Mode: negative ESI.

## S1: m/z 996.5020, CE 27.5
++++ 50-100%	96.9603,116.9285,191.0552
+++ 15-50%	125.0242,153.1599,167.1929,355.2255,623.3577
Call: Not annotated.

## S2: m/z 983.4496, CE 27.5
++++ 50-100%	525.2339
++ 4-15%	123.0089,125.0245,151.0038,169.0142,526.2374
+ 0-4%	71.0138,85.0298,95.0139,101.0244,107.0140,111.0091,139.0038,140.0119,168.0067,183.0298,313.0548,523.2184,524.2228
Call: No annotation.

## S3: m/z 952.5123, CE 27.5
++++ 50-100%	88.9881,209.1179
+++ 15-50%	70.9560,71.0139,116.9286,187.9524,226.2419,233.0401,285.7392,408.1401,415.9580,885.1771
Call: Not annotated.

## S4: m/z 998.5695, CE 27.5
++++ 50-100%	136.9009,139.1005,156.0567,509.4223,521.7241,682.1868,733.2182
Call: No confident match or formula.

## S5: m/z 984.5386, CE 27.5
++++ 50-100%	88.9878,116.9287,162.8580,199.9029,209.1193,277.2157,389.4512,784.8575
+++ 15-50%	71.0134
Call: No confident match or formula.

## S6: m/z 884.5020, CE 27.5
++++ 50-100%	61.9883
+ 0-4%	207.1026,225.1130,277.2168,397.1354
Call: Not annotated.

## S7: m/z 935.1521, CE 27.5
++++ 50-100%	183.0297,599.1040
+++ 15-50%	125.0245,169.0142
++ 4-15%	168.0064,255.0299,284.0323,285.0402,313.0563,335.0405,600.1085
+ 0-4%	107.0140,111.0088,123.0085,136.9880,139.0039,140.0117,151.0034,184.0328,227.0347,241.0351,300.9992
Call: Composition C43H35O24-; not identified further.
Fragment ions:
m/z 599.1040 C28H23O15-
m/z 335.0405 C15H11O9-
m/z 313.0563 C13H13O9-
m/z 285.0402 C15H9O6-
m/z 284.0323 C15H8O6-•
m/z 183.0297 C8H7O5-
m/z 169.0142 C7H5O5-
m/z 125.0245 C6H5O3-

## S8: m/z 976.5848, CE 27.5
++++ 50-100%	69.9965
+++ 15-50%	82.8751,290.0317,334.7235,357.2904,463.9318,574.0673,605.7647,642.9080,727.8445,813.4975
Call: Unassigned.

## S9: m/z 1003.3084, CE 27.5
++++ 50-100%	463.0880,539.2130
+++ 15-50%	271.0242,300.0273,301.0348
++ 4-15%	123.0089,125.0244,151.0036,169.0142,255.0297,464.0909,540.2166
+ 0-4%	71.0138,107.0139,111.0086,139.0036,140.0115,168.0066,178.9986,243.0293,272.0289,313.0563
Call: Not annotated.

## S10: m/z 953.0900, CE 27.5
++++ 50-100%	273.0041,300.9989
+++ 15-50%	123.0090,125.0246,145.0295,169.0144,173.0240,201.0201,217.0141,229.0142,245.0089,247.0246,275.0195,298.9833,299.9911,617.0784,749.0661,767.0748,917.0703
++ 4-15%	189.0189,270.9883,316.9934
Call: Ion C41H29O27-, likely [M-H]- of C41H30O27; structure open.
Fragment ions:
m/z 917.0703 C41H25O25- loss of 2 H2O
m/z 767.0748 C34H23O21- loss of C7H6O6
m/z 749.0661 C34H21O20-
m/z 617.0784 C27H21O17-
m/z 275.0195 C13H7O7-
m/z 247.0246 C12H7O6-
m/z 169.0144 C7H5O5-
m/z 145.0295 C9H5O2-
m/z 125.0246 C6H5O3-

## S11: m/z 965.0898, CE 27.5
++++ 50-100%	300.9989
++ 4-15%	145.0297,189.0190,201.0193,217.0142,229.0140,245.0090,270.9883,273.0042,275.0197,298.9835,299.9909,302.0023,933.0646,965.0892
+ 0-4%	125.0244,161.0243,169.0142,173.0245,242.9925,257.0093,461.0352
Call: Ion C42H29O27-, likely [M-H]- of C42H30O27; structure open.
Fragment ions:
m/z 965.0892 precursor
m/z 933.0646 C41H25O26- loss of CH4O
m/z 275.0197 C13H7O7-
m/z 145.0297 C9H5O2-

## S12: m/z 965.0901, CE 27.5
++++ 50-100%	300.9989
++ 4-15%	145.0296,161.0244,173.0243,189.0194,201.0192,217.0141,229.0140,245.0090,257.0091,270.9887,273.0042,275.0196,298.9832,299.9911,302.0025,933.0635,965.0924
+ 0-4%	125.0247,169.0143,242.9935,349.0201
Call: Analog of Chebulagic acid (O=C(O)CC1C(=O)OC2C3COC(=O)c4cc(O)c(O)c(O)c4-c4c(cc(O)c(O)c4O)C(=O)OC2C(OC(=O)c2cc(O)c(O)c4c2C1C(O)C(=O)O4)C(OC(=O)c1cc(O)c(O)c(O)c1)O3); mass difference +12.0000, +C. Formula C42H30O27, [M-H]-. Treat the relationship as a lead only.
Fragment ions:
m/z 965.0924 precursor
m/z 349.0201 C15H9O10-
m/z 275.0196 C13H7O7-
m/z 169.0143 C7H5O5-
m/z 161.0244 C9H5O3-
m/z 145.0296 C9H5O2-
m/z 125.0247 C6H5O3-

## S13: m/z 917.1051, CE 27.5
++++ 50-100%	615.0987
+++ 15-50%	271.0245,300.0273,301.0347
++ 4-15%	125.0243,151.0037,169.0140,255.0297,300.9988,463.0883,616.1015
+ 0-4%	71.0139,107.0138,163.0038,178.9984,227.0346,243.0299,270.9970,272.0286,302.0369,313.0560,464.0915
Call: Unassigned.

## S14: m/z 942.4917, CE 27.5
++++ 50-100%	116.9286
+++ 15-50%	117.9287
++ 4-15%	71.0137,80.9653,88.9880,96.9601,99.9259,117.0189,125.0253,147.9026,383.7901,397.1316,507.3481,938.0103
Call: No annotation.

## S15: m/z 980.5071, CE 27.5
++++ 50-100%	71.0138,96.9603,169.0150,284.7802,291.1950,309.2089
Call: No annotation.

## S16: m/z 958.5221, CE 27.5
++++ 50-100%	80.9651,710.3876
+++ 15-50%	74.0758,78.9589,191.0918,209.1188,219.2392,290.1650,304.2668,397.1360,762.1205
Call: Unknown.

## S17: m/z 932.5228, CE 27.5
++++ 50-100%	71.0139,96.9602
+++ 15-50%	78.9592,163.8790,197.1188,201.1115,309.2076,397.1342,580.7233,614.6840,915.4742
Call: Not annotated.

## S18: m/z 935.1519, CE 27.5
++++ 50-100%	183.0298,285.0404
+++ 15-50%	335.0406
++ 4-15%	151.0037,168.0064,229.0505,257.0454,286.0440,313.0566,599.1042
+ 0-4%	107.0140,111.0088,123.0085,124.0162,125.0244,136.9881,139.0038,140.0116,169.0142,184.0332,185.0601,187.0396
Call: Composition C43H35O24-; not identified further.
Fragment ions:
m/z 599.1042 C28H23O15-
m/z 335.0406 C15H11O9-
m/z 313.0566 C13H13O9-
m/z 285.0404 C15H9O6-
m/z 257.0454 C14H9O5-
m/z 229.0505 C13H9O4-
m/z 183.0298 C8H7O5-

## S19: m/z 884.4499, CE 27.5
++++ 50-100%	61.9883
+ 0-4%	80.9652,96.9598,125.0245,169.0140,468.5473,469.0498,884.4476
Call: No annotation.

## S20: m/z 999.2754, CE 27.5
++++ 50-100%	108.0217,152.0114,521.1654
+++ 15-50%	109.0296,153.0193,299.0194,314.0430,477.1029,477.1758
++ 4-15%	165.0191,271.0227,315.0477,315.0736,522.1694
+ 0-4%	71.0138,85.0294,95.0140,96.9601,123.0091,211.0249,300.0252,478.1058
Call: No annotation.

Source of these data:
Study organism: Toxicodendron succedaneum
Instrument: Q Exactive
Project: Reference metabolome of Toxicodendron succedaneum, several tissues, redundant spectra removed
